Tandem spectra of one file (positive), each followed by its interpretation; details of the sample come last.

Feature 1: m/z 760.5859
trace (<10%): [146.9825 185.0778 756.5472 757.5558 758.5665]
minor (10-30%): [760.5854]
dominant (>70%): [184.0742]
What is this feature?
Likely formula C42H82NO8P ([M+H]+, ion C42H83NO8P+). Estimated probability 0.96. Observed at 663 s.

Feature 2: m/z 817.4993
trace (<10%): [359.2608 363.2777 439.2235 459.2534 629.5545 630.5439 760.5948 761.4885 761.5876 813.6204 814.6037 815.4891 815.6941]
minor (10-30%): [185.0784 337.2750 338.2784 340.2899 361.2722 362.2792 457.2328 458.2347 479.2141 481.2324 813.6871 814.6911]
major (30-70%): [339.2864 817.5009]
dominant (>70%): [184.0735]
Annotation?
Unassigned. Observed at 691 s.

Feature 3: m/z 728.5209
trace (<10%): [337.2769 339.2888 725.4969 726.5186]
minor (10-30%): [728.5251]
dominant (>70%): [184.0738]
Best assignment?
phosphatidylcholine; PC 32:3; C40H74NO8P; [M+H]+. Sum composition; the individual chains are not resolved. Observed at 692 s.
Peaks:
  339.2888 C21H39O3+

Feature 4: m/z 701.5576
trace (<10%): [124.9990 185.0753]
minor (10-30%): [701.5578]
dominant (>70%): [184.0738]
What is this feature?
[M+H]+ of SM 34:2;O2, C39H77N2O6P (rule-based lipid annotation). Observed at 680 s.

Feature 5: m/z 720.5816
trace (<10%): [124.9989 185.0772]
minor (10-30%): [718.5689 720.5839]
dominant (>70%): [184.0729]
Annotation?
[M+H]+ of PC O-32:0, C40H82NO7P. Estimated probability 0.91. Observed at 662 s.

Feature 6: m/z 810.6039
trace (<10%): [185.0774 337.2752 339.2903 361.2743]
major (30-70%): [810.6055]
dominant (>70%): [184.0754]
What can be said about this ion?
[M+H]+ of PC 38:4, C46H84NO8P (rule-based lipid annotation). Only the total of carbons and double bonds is known. Observed at 692 s.
Peaks:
  810.6055 precursor
  361.2743 C23H37O3+
  339.2903 C21H39O3+
  337.2752 C21H37O3+

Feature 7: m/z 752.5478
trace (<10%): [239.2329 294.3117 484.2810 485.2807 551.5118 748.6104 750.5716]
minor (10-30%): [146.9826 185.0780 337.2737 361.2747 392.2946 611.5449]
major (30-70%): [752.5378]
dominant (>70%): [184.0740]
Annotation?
No confident match or formula. Observed at 692 s.

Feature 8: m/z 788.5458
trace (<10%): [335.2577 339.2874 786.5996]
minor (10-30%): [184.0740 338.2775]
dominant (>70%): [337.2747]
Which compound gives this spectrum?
Ion formula C42H79NO10P+; adduct and structure open. Class: Glycerophospholipids. Estimated probability 0.98. Observed at 693 s.
Peaks:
  339.2874 C21H39O3+
  337.2747 C21H37O3+
  335.2577 C21H35O3+

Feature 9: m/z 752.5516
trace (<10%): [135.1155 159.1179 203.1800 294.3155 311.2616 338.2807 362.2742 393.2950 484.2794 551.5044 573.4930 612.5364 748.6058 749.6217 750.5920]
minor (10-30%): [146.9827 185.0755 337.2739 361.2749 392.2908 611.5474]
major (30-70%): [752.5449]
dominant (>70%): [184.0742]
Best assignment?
Ion formula C43H79NO7P+; adduct and structure open. Class: Glycerophospholipids. Estimated probability 0.93. Observed at 693 s.
Peaks:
  612.5364 C40H70NO3+ (C3H9O4P lost)
  573.4930 C37H65O4+ (C6H14NO3P lost)
  551.5044 C35H67O4+
  484.2794 C25H43NO6P+
  361.2749 C23H37O3+
  337.2739 C21H37O3+
  294.3155 C20H40N+
  203.1800 C15H23+
  159.1179 C12H15+
  135.1155 C10H15+

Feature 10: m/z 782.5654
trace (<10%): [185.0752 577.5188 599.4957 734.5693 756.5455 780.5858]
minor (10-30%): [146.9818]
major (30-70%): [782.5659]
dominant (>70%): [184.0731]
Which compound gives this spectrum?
Ion formula C42H82NNaO8P+; adduct and structure open. Class: Glycerophospholipids. Estimated probability 0.97. Observed at 667 s.

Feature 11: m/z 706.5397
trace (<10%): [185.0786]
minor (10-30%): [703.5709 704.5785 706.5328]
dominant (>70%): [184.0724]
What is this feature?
Likely formula C38H76NO8P ([M+H]+, ion C38H77NO8P+). Class: Glycerophospholipids. Estimated probability 1.00. Observed at 666 s.

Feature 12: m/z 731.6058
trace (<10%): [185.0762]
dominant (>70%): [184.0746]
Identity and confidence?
Ion formula C41H84N2O6P+; adduct and structure open. Estimated probability 1.00. Observed at 678 s.

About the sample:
Organism: Homo sapiens
Acquired on: maXis
Preparation in this study: Tissue sections extracted with ethyl acetate:methanol:water 2:2:1 (1 ml/g), dried, analysed by LC-MS/MS on a maXis high-resolution QTOF.
Clinical group: cystic fibrosis
Extract: ethyl acetate:methanol:water 2:2:1
Material: lung tissue
Dataset: Cystic Fibrosis Human lung tissue
Keywords: cystic fibrosis, human tissue, lung
Accession: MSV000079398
